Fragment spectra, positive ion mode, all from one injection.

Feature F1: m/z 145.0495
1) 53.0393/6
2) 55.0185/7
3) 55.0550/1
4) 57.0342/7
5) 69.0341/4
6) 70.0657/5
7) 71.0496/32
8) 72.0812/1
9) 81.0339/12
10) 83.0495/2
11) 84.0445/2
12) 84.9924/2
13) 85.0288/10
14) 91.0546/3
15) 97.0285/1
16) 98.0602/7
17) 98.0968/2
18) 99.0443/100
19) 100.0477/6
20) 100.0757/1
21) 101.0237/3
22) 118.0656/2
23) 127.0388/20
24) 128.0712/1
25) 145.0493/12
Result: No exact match. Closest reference: Monomethyl glutaric acid, COC(=O)CCCC(=O)O ([M+H-H2O]+ 129.0546), shifted by +15.9949 (+O). Ion formula C6H9O4+. Treat the relationship as a lead only. Retention 1 s.
Peak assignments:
  145.0493 = C6H9O4+ (precursor)
  127.0388 = C6H7O3+ (loss of H2O)
  101.0237 = C4H5O3+ (loss of C2H4O)
  99.0443 = C5H7O2+ (loss of CH2O2)
  97.0285 = C5H5O2+ (loss of CH4O2)
  85.0288 = C4H5O2+ (loss of C2H4O2)
  83.0495 = C5H7O+ (loss of CH2O3)
  81.0339 = C5H5O+ (loss of CH2O2 + H2O)
  71.0496 = C4H7O+ (loss of C2H2O3)
  69.0341 = C4H5O+ (loss of C2H4O3)
  57.0342 = C3H5O+ (loss of C3H4O3)
  55.0550 = C4H7+ (loss of C2H2O4)
  55.0185 = C3H3O+ (loss of C3H6O3)
  53.0393 = C4H5+ (loss of C2H4O4)

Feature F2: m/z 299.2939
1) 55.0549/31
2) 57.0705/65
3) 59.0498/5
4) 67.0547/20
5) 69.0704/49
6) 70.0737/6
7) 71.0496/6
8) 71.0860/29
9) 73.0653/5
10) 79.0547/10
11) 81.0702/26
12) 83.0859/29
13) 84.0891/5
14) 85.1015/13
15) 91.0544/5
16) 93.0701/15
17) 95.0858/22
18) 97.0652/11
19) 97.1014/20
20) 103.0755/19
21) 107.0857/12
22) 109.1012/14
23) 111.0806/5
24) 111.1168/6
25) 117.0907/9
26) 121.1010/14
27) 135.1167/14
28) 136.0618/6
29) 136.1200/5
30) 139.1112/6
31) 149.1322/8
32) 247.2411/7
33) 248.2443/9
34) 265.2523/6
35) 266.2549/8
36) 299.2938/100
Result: Likely formula C19H38O2 ([M+H]+, ion C19H39O2+). Likely class: Fatty Acyls. Confidence 0.98. Retention 3 s.
Peak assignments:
  299.2938 = C19H39O2+ (precursor)
  265.2523 = C18H33O+ (loss of CH6O)
  247.2411 = C18H31+ (loss of CH8O2)
  149.1322 = C11H17+ (loss of C8H22O2)
  139.1112 = C9H15O+ (loss of C10H24O)
  135.1167 = C10H15+ (loss of C9H24O2)
  121.1010 = C9H13+ (loss of C10H26O2)
  117.0907 = C6H13O2+ (loss of C13H26)
  111.1168 = C8H15+ (loss of C11H24O2)
  111.0806 = C7H11O+ (loss of C12H28O)
  109.1012 = C8H13+ (loss of C11H26O2)
  107.0857 = C8H11+ (loss of C11H28O2)
  103.0755 = C5H11O2+ (loss of C14H28)
  97.1014 = C7H13+
  97.0652 = C6H9O+
  95.0858 = C7H11+
  93.0701 = C7H9+
  85.1015 = C6H13+
  83.0859 = C6H11+
  81.0702 = C6H9+
  79.0547 = C6H7+
  73.0653 = C4H9O+
  71.0860 = C5H11+
  71.0496 = C4H7O+
  69.0704 = C5H9+
  67.0547 = C5H7+
  59.0498 = C3H7O+
  57.0705 = C4H9+
  55.0549 = C4H7+

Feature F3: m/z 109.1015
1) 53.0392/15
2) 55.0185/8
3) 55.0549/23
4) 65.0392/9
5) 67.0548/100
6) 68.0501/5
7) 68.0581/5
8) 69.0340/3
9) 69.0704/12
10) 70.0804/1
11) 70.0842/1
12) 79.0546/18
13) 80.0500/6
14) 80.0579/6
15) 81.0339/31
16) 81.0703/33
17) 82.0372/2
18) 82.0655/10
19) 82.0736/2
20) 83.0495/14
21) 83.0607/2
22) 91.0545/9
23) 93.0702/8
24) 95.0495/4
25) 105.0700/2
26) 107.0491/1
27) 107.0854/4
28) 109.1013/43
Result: Composition C8H13+; not identified further. Confidence 1.00. Retention 3 s.
Peak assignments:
  109.1013 = C8H13+ (precursor)
  93.0702 = C7H9+ (loss of CH4)
  81.0703 = C6H9+ (loss of C2H4)
  79.0546 = C6H7+ (loss of C2H6)
  69.0704 = C5H9+ (loss of C3H4)
  67.0548 = C5H7+ (loss of C3H6)
  65.0392 = C5H5+ (loss of C3H8)
  55.0549 = C4H7+ (loss of C4H6)
  53.0392 = C4H5+ (loss of C4H8)

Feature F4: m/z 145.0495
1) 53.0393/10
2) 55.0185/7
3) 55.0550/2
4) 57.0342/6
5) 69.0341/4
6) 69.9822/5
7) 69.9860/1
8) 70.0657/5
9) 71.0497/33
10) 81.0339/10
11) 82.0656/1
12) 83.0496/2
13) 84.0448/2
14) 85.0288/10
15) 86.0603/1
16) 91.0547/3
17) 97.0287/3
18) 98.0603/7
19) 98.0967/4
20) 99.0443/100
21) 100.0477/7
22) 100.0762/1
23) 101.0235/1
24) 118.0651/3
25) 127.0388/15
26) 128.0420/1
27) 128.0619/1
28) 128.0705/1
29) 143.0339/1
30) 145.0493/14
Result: Level 3: related to the [M+H-H2O]+ ion of Monomethyl glutaric acid, COC(=O)CCCC(=O)O, with +O (+15.9949 Da). That gives C6H9O4+. The link is tentative. Retention 12 s.
Peak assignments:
  145.0493 = C6H9O4+ (precursor)
  127.0388 = C6H7O3+ (loss of H2O)
  101.0235 = C4H5O3+ (loss of C2H4O)
  99.0443 = C5H7O2+ (loss of CH2O2)
  97.0287 = C5H5O2+ (loss of CH4O2)
  85.0288 = C4H5O2+ (loss of C2H4O2)
  83.0496 = C5H7O+ (loss of CH2O3)
  81.0339 = C5H5O+ (loss of CH2O2 + H2O)
  71.0497 = C4H7O+ (loss of C2H2O3)
  69.0341 = C4H5O+ (loss of C2H4O3)
  57.0342 = C3H5O+ (loss of C3H4O3)
  55.0550 = C4H7+ (loss of C2H2O4)
  55.0185 = C3H3O+ (loss of C3H6O3)
  53.0393 = C4H5+ (loss of C2H4O4)

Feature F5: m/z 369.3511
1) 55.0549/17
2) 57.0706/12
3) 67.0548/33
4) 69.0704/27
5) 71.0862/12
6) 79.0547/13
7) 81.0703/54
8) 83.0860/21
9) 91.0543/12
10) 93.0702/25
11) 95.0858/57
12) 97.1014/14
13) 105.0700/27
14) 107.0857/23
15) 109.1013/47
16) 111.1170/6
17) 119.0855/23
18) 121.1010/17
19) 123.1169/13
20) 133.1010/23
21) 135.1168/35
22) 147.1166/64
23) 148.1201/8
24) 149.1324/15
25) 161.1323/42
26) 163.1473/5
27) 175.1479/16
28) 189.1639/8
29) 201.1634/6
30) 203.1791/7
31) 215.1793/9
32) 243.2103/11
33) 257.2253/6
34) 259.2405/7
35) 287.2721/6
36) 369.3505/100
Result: Composition C27H45+; not identified further. Likely class: Steroids and steroid derivatives. Confidence 1.00. Retention 12 s.
Peak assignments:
  369.3505 = C27H45+ (precursor)
  243.2103 = C18H27+ (loss of C9H18)
  215.1793 = C16H23+ (loss of C11H22)
  203.1791 = C15H23+ (loss of C12H22)
  201.1634 = C15H21+ (loss of C12H24)
  189.1639 = C14H21+ (loss of C13H24)
  175.1479 = C13H19+ (loss of C14H26)
  161.1323 = C12H17+
  149.1324 = C11H17+
  147.1166 = C11H15+
  135.1168 = C10H15+
  133.1010 = C10H13+
  123.1169 = C9H15+
  121.1010 = C9H13+
  119.0855 = C9H11+
  111.1170 = C8H15+
  109.1013 = C8H13+
  107.0857 = C8H11+
  105.0700 = C8H9+
  97.1014 = C7H13+
  95.0858 = C7H11+
  93.0702 = C7H9+
  91.0543 = C7H7+
  83.0860 = C6H11+
  81.0703 = C6H9+
  79.0547 = C6H7+
  71.0862 = C5H11+
  69.0704 = C5H9+
  67.0548 = C5H7+
  57.0706 = C4H9+
  55.0549 = C4H7+

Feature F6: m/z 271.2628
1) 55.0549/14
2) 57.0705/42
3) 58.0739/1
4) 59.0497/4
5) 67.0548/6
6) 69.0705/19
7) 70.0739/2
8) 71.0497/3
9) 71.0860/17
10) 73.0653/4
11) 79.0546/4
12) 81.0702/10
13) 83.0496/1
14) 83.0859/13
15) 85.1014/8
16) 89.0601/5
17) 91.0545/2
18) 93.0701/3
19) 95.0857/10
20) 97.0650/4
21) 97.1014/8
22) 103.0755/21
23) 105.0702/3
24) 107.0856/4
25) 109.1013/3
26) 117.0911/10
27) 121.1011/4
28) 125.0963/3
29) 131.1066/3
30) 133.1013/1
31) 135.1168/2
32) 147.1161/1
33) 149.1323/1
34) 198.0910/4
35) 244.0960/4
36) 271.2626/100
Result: Likely formula C17H34O2 ([M+H]+, ion C17H35O2+). Likely class: Fatty Acyls. Confidence 0.97. Retention 12 s.
Peak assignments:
  271.2626 = C17H35O2+ (precursor)
  135.1168 = C10H15+ (loss of C7H20O2)
  131.1066 = C7H15O2+ (loss of C10H20)
  125.0963 = C8H13O+ (loss of C9H22O)
  121.1011 = C9H13+ (loss of C8H22O2)
  117.0911 = C6H13O2+ (loss of C11H22)
  109.1013 = C8H13+ (loss of C9H22O2)
  107.0856 = C8H11+ (loss of C9H24O2)
  103.0755 = C5H11O2+ (loss of C12H24)
  97.1014 = C7H13+ (loss of C10H22O2)
  97.0650 = C6H9O+ (loss of C11H26O)
  95.0857 = C7H11+ (loss of C10H24O2)
  93.0701 = C7H9+ (loss of C10H26O2)
  85.1014 = C6H13+ (loss of C11H22O2)
  83.0859 = C6H11+ (loss of C11H24O2)
  81.0702 = C6H9+ (loss of C11H26O2)
  79.0546 = C6H7+ (loss of C11H28O2)
  73.0653 = C4H9O+ (loss of C13H26O)
  71.0860 = C5H11+
  71.0497 = C4H7O+
  69.0705 = C5H9+
  67.0548 = C5H7+
  59.0497 = C3H7O+
  57.0705 = C4H9+
  55.0549 = C4H7+
Ranked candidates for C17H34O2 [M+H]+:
  Methyl hexadecanoate, CCCCCCCCCCCCCCCC(=O)OC 0.21
  none of these 0.79

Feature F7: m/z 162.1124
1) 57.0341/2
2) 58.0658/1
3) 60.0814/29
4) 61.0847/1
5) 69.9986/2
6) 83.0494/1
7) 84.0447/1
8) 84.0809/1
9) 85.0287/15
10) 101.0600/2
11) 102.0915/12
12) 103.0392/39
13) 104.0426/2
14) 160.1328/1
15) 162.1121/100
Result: Composition C7H16NO3+; not identified further. Likely class: Organonitrogen compounds. Confidence 1.00. Retention 16 s.
Peak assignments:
  162.1121 = C7H16NO3+ (precursor)
  103.0392 = C4H7O3+ (loss of C3H9N)
  102.0915 = C5H12NO+ (loss of C2H4O2)
  101.0600 = C5H9O2+ (loss of C2H7NO)
  85.0287 = C4H5O2+ (loss of C3H11NO)
  60.0814 = C3H10N+ (loss of C4H6O3)
  57.0341 = C3H5O+ (loss of C4H11NO2)

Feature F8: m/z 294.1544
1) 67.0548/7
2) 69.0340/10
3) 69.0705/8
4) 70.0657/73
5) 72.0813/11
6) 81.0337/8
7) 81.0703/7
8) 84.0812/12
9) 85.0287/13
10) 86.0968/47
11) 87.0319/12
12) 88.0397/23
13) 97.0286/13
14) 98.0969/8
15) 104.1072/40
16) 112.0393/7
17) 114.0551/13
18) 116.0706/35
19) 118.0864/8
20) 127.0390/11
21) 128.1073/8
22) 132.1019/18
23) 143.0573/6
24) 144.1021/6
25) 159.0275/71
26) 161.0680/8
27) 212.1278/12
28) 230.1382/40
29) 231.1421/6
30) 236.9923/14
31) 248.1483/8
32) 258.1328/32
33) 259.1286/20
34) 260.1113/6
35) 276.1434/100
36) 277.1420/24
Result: Likely formula C12H23NO7 ([M+H]+, ion C12H24NO7+). Confidence 0.97. Retention 22 s.
Peak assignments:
  276.1434 = C12H22NO6+ (loss of H2O)
  258.1328 = C12H20NO5+ (loss of 2 H2O)
  248.1483 = C11H22NO5+ (loss of CH2O2)
  230.1382 = C11H20NO4+ (loss of CH2O2 + H2O)
  212.1278 = C11H18NO3+ (loss of CH6O4)
  144.1021 = C7H14NO2+ (loss of C5H10O5)
  132.1019 = C6H14NO2+ (loss of C6H10O5)
  128.1073 = C7H14NO+ (loss of C5H10O6)
  127.0390 = C6H7O3+ (loss of C6H17NO4)
  118.0864 = C5H12NO2+ (loss of C7H12O5)
  116.0706 = C5H10NO2+ (loss of C7H14O5)
  114.0551 = C5H8NO2+ (loss of C7H16O5)
  112.0393 = C5H6NO2+ (loss of C7H18O5)
  104.1072 = C5H14NO+ (loss of C7H10O6)
  98.0969 = C6H12N+ (loss of C6H12O7)
  97.0286 = C5H5O2+ (loss of C7H19NO5)
  88.0397 = C3H6NO2+
  86.0968 = C5H12N+
  85.0287 = C4H5O2+
  84.0812 = C5H10N+
  81.0703 = C6H9+
  81.0337 = C5H5O+
  72.0813 = C4H10N+
  70.0657 = C4H8N+
  69.0705 = C5H9+
  69.0340 = C4H5O+
  67.0548 = C5H7+
Ranked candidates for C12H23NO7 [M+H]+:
  CC(C)CC(NC(C=O)C(O)C(O)C(O)CO)C(=O)O 0.06
  CC(C)(C)C(N)C(=O)OCC(=O)C(O)C(O)C(O)CO 0.04
  none of these 0.90

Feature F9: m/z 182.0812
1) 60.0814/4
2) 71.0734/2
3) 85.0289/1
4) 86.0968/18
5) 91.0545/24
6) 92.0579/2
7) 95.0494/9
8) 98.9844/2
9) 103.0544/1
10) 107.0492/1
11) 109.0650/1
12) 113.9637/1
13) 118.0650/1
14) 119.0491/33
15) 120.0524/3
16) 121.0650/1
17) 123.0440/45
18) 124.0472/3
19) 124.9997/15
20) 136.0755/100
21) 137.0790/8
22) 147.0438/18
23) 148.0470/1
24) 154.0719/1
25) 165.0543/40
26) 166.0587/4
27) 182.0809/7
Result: Composition C9H12NO3+; not identified further. Likely class: Carboxylic acids and derivatives. Confidence 1.00. Retention 24 s.
Peak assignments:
  182.0809 = C9H12NO3+ (precursor)
  165.0543 = C9H9O3+ (loss of NH3)
  147.0438 = C9H7O2+ (loss of H2O + NH3)
  136.0755 = C8H10NO+ (loss of CH2O2)
  123.0440 = C7H7O2+ (loss of C2H5NO)
  119.0491 = C8H7O+ (loss of CH5NO2)
  95.0494 = C6H7O+ (loss of C3H5NO2)
  91.0545 = C7H7+ (loss of C2H5NO3)

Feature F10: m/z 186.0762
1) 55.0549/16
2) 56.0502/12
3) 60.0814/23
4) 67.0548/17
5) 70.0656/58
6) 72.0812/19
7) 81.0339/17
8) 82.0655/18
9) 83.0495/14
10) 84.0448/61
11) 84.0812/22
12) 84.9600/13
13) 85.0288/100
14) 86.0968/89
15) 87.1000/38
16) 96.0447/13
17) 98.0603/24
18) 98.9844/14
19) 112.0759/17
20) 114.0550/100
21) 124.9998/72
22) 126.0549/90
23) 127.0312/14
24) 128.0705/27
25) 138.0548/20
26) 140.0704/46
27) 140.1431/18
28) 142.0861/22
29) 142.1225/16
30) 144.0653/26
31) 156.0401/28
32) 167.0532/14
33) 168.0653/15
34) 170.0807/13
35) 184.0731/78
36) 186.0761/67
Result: Ion C8H12NO4+; neutral C8H11NO4, RDBE 4; structure open. Retention 29 s.
Peak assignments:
  168.0653 = C8H10NO3+ (loss of H2O)
  144.0653 = C6H10NO3+ (loss of C2H2O)
  142.0861 = C7H12NO2+ (loss of CO2)
  140.0704 = C7H10NO2+ (loss of CH2O2)
  138.0548 = C7H8NO2+ (loss of CH4O2)
  128.0705 = C6H10NO2+ (loss of C2H2O2)
  126.0549 = C6H8NO2+ (loss of C2H4O2)
  114.0550 = C5H8NO2+ (loss of C3H4O2)
  112.0759 = C6H10NO+ (loss of C2H2O3)
  98.0603 = C5H8NO+ (loss of C3H4O3)
  96.0447 = C5H6NO+ (loss of C3H6O3)
  86.0968 = C5H12N+ (loss of C3O4)
  85.0288 = C4H5O2+ (loss of C4H7NO2)
  84.0812 = C5H10N+ (loss of C3H2O4)
  84.0448 = C4H6NO+ (loss of C4H6O3)
  83.0495 = C5H7O+ (loss of C3H5NO3)
  82.0655 = C5H8N+ (loss of C3H4O4)
  81.0339 = C5H5O+ (loss of C3H7NO3)
  72.0812 = C4H10N+ (loss of C4H2O4)
  70.0656 = C4H8N+ (loss of C4H4O4)
  67.0548 = C5H7+ (loss of C3H5NO4)
  56.0502 = C3H6N+ (loss of C5H6O4)
  55.0549 = C4H7+ (loss of C4H5NO4)

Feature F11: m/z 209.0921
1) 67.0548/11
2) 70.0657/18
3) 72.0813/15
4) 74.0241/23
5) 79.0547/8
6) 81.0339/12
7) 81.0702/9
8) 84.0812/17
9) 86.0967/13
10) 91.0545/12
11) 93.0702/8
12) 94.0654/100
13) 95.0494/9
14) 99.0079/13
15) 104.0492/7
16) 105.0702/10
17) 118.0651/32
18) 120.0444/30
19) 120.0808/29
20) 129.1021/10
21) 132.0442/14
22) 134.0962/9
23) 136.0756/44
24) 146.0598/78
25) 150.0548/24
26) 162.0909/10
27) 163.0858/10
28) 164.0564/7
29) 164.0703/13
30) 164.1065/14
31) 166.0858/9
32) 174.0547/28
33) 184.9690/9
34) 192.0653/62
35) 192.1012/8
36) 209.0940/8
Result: Level 3: C10H12N2O3 | [M+H]+ | Kynurenine or isomer | Nc1ccccc1C(=O)CC(N)C(=O)O. Compound class: Organooxygen compounds. Retention 33 s.
Peak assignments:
  209.0940 = C10H13N2O3+ (precursor)
  192.0653 = C10H10NO3+ (loss of NH3)
  174.0547 = C10H8NO2+ (loss of H2O + NH3)
  164.0703 = C9H10NO2+ (loss of CH3NO)
  150.0548 = C8H8NO2+ (loss of C2H5NO)
  146.0598 = C9H8NO+ (loss of CH5NO2)
  136.0756 = C8H10NO+ (loss of C2H3NO2)
  132.0442 = C8H6NO+ (loss of C2H7NO2)
  120.0444 = C7H6NO+ (loss of C3H7NO2)
  118.0651 = C8H8N+ (loss of C2H5NO3)
  104.0492 = C7H6N+ (loss of C3H7NO3)
  99.0079 = C4H3O3+ (loss of C6H10N2)
  94.0654 = C6H8N+ (loss of C4H5NO3)
  91.0545 = C7H7+ (loss of C3H6N2O3)
  74.0241 = C2H4NO2+ (loss of C8H9NO)

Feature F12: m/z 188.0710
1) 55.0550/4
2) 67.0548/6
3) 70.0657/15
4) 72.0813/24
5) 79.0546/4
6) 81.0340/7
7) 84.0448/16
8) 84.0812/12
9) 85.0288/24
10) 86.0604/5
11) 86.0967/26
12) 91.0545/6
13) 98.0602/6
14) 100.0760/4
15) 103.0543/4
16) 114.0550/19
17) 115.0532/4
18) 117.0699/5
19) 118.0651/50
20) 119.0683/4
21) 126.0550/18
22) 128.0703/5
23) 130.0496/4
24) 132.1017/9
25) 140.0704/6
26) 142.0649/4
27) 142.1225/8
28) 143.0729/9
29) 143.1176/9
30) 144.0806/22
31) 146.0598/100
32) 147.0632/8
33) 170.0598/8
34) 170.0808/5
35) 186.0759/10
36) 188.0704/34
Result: Composition C11H10NO2+; not identified further. Confidence 1.00. Retention 36 s.
Peak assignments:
  188.0704 = C11H10NO2+ (precursor)
  170.0598 = C11H8NO+ (loss of H2O)
  146.0598 = C9H8NO+ (loss of C2H2O)
  144.0806 = C10H10N+ (loss of CO2)
  142.0649 = C10H8N+ (loss of CH2O2)
  118.0651 = C8H8N+ (loss of C3H2O2)
  117.0699 = C9H9+ (loss of C2HNO2)
  103.0543 = C8H7+ (loss of C3H3NO2)
  91.0545 = C7H7+ (loss of C4H3NO2)
  85.0288 = C4H5O2+ (loss of C7H5N)
  84.0448 = C4H6NO+ (loss of C7H4O)
  81.0340 = C5H5O+ (loss of C6H5NO)
  67.0548 = C5H7+ (loss of C6H3NO2)

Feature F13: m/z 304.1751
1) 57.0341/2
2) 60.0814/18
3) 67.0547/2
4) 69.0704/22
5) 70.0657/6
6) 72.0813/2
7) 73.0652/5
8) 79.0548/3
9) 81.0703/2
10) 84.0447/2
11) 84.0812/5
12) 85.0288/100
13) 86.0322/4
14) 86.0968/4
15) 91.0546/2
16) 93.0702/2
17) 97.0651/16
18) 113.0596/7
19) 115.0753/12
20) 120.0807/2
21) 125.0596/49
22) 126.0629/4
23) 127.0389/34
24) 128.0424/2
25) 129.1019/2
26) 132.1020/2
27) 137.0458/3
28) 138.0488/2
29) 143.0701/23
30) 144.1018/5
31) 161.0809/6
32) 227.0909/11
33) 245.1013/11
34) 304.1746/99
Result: Fragments are those of a acylcarnitine. Mass fits CAR 7:1;O2, C14H25NO6, as [M+H]+. Retention 40 s.
Peak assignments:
  304.1746 = C14H26NO6+ (precursor)
  245.1013 = C11H17O6+ (loss of C3H9N)
  227.0909 = C11H15O5+ (loss of C3H11NO)
  161.0809 = C7H13O4+ (loss of C7H13NO2)
  144.1018 = C7H14NO2+ (loss of C7H12O4)
  143.0701 = C7H11O3+ (loss of C7H15NO3)
  127.0389 = C6H7O3+ (loss of C8H19NO3)
  125.0596 = C7H9O2+ (loss of C7H17NO4)
  115.0753 = C6H11O2+ (loss of C8H15NO4)
  113.0596 = C6H9O2+ (loss of C8H17NO4)
  97.0651 = C6H9O+
  86.0968 = C5H12N+
  85.0288 = C4H5O2+
  84.0812 = C5H10N+
  73.0652 = C4H9O+
  70.0657 = C4H8N+
  69.0704 = C5H9+
  60.0814 = C3H10N+

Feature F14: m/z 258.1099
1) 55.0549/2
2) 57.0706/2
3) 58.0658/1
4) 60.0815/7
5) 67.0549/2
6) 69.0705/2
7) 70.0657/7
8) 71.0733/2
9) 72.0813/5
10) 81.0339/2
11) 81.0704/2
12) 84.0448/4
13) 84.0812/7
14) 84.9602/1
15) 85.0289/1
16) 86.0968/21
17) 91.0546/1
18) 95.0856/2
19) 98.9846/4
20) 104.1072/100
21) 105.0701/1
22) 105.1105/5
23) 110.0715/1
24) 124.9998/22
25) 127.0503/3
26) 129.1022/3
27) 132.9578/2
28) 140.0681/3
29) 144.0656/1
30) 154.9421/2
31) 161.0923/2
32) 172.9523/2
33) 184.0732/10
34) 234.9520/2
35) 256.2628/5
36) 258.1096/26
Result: Best formula C10H21NO4 as [M+K]+; not identified further. Retention 42 s.
Peak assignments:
  258.1096 = C10H21KNO4+ (precursor)
  184.0732 = C7H15KNO2+ (loss of C3H6O2)
  124.9998 = C4H6KO2+ (loss of C6H15NO2)
  104.1072 = C5H14NO+ (loss of C5H7KO3)
  86.0968 = C5H12N+ (loss of C5H9KO4)
  84.0812 = C5H10N+ (loss of C5H11KO4)
  84.0448 = C4H6NO+ (loss of C6H15KO3)
  72.0813 = C4H10N+ (loss of C6H11KO4)
  70.0657 = C4H8N+ (loss of C6H13KO4)
  60.0815 = C3H10N+ (loss of C7H11KO4)

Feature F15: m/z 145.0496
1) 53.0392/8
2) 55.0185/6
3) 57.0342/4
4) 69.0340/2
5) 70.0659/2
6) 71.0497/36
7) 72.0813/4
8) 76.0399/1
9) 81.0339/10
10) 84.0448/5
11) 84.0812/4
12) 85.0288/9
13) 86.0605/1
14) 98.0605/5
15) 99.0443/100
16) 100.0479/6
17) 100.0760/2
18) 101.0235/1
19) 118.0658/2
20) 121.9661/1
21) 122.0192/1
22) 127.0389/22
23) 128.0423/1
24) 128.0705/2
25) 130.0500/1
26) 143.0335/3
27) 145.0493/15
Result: Composition C6H9O4+; not identified further. Confidence 1.00. Retention 44 s.
Peak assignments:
  145.0493 = C6H9O4+ (precursor)
  127.0389 = C6H7O3+ (loss of H2O)
  99.0443 = C5H7O2+ (loss of CH2O2)
  85.0288 = C4H5O2+ (loss of C2H4O2)
  81.0339 = C5H5O+ (loss of CH2O2 + H2O)
  71.0497 = C4H7O+ (loss of C2H2O3)
  57.0342 = C3H5O+ (loss of C3H4O3)
  55.0185 = C3H3O+ (loss of C3H6O3)
  53.0392 = C4H5+ (loss of C2H4O4)

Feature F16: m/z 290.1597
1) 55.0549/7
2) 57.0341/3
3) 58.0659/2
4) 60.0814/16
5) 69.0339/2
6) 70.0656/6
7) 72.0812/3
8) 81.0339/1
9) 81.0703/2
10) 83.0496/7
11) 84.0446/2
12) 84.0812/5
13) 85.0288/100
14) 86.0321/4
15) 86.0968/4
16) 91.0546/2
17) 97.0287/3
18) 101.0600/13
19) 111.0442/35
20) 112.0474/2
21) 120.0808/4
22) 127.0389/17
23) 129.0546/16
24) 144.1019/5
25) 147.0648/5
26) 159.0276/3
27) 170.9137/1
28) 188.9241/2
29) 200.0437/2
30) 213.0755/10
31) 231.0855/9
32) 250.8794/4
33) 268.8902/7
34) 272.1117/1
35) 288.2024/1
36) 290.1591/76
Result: Level 3: CAR 6:1;O2 | C13H23NO6 | [M+H]+. Retention 45 s.
Peak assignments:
  290.1591 = C13H24NO6+ (precursor)
  231.0855 = C10H15O6+ (loss of C3H9N)
  213.0755 = C10H13O5+ (loss of C3H11NO)
  147.0648 = C6H11O4+ (loss of C7H13NO2)
  144.1019 = C7H14NO2+ (loss of C6H10O4)
  129.0546 = C6H9O3+ (loss of C7H15NO3)
  127.0389 = C6H7O3+ (loss of C7H17NO3)
  111.0442 = C6H7O2+ (loss of C7H17NO4)
  101.0600 = C5H9O2+ (loss of C8H15NO4)
  86.0968 = C5H12N+
  85.0288 = C4H5O2+
  84.0812 = C5H10N+
  83.0496 = C5H7O+
  70.0656 = C4H8N+
  60.0814 = C3H10N+
  55.0549 = C4H7+

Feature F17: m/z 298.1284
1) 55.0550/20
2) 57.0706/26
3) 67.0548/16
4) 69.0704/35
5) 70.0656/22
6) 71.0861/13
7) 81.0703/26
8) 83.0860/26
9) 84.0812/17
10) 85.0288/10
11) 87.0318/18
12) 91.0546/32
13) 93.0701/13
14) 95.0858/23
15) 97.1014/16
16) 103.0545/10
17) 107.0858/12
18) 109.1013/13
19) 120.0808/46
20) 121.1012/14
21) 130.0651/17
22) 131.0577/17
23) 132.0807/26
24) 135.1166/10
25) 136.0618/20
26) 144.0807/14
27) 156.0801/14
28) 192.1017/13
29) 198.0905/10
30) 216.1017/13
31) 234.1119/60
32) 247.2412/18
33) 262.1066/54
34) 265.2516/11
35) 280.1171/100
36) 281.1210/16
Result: Likely formula C14H19NO6 ([M+H]+, ion C14H20NO6+). Confidence 0.91. Retention 45 s.
Peak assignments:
  280.1171 = C14H18NO5+ (loss of H2O)
  262.1066 = C14H16NO4+ (loss of 2 H2O)
  234.1119 = C13H16NO3+ (loss of CH2O2 + H2O)
  216.1017 = C13H14NO2+ (loss of CH6O4)
  192.1017 = C11H14NO2+ (loss of C3H6O4)
  156.0801 = C11H10N+ (loss of C3H10O6)
  144.0807 = C10H10N+ (loss of C4H10O6)
  135.1166 = C10H15+ (loss of C4H5NO6)
  132.0807 = C9H10N+ (loss of C5H10O6)
  130.0651 = C9H8N+ (loss of C5H12O6)
  121.1012 = C9H13+ (loss of C5H7NO6)
  120.0808 = C8H10N+ (loss of C6H10O6)
  109.1013 = C8H13+ (loss of C6H7NO6)
  107.0858 = C8H11+ (loss of C6H9NO6)
  103.0545 = C8H7+ (loss of C6H13NO6)
  97.1014 = C7H13+
  95.0858 = C7H11+
  93.0701 = C7H9+
  91.0546 = C7H7+
  85.0288 = C4H5O2+
  84.0812 = C5H10N+
  83.0860 = C6H11+
  81.0703 = C6H9+
  71.0861 = C5H11+
  70.0656 = C4H8N+
  69.0704 = C5H9+
  67.0548 = C5H7+
  57.0706 = C4H9+
  55.0550 = C4H7+

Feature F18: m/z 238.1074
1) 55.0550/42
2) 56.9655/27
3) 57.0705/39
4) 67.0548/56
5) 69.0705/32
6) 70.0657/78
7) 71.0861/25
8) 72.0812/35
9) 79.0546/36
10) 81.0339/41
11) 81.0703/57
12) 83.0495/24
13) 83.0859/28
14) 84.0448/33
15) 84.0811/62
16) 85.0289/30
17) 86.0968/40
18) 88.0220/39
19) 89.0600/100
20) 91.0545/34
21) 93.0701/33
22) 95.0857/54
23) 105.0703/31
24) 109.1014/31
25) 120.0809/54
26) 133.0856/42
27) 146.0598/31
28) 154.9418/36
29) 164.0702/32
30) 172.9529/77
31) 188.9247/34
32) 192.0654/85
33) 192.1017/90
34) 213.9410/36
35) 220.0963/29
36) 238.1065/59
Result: Likely formula C12H15NO4 ([M+H]+, ion C12H16NO4+). Confidence 0.82. Retention 46 s.
Peak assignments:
  238.1065 = C12H16NO4+ (precursor)
  220.0963 = C12H14NO3+ (loss of H2O)
  192.1017 = C11H14NO2+ (loss of CH2O2)
  192.0654 = C10H10NO3+ (loss of C2H6O)
  164.0702 = C9H10NO2+ (loss of C3H6O2)
  146.0598 = C9H8NO+ (loss of C3H8O3)
  133.0856 = C6H13O3+ (loss of C6H3NO)
  120.0809 = C8H10N+ (loss of C4H6O4)
  109.1014 = C8H13+ (loss of C4H3NO4)
  105.0703 = C8H9+ (loss of C4H7NO4)
  95.0857 = C7H11+ (loss of C5H5NO4)
  93.0701 = C7H9+ (loss of C5H7NO4)
  91.0545 = C7H7+ (loss of C5H9NO4)
  89.0600 = C4H9O2+ (loss of C8H7NO2)
  86.0968 = C5H12N+ (loss of C7H4O4)
  85.0289 = C4H5O2+ (loss of C8H11NO2)
  84.0811 = C5H10N+ (loss of C7H6O4)
  84.0448 = C4H6NO+ (loss of C8H10O3)
  83.0859 = C6H11+ (loss of C6H5NO4)
  83.0495 = C5H7O+ (loss of C7H9NO3)
  81.0703 = C6H9+ (loss of C6H7NO4)
  81.0339 = C5H5O+ (loss of C7H11NO3)
  79.0546 = C6H7+ (loss of C6H9NO4)
  72.0812 = C4H10N+ (loss of C8H6O4)
  71.0861 = C5H11+ (loss of C7H5NO4)
  70.0657 = C4H8N+ (loss of C8H8O4)
  69.0705 = C5H9+ (loss of C7H7NO4)
  67.0548 = C5H7+ (loss of C7H9NO4)
  57.0705 = C4H9+ (loss of C8H7NO4)
  55.0550 = C4H7+ (loss of C8H9NO4)

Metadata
Species: Mus musculus
Acquired on: Q Exactive Plus
This injection: time: 17 days after infection; treatment: uninfected, no treatment; health: healthy; strain: C3H/HeJ; method: C8 column, positive mode, Q Exactive Plus; material: liver
Title: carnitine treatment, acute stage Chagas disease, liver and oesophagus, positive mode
Keywords: Chagas disease, treatment, carnitine, benznidazole, liver, oesophagus
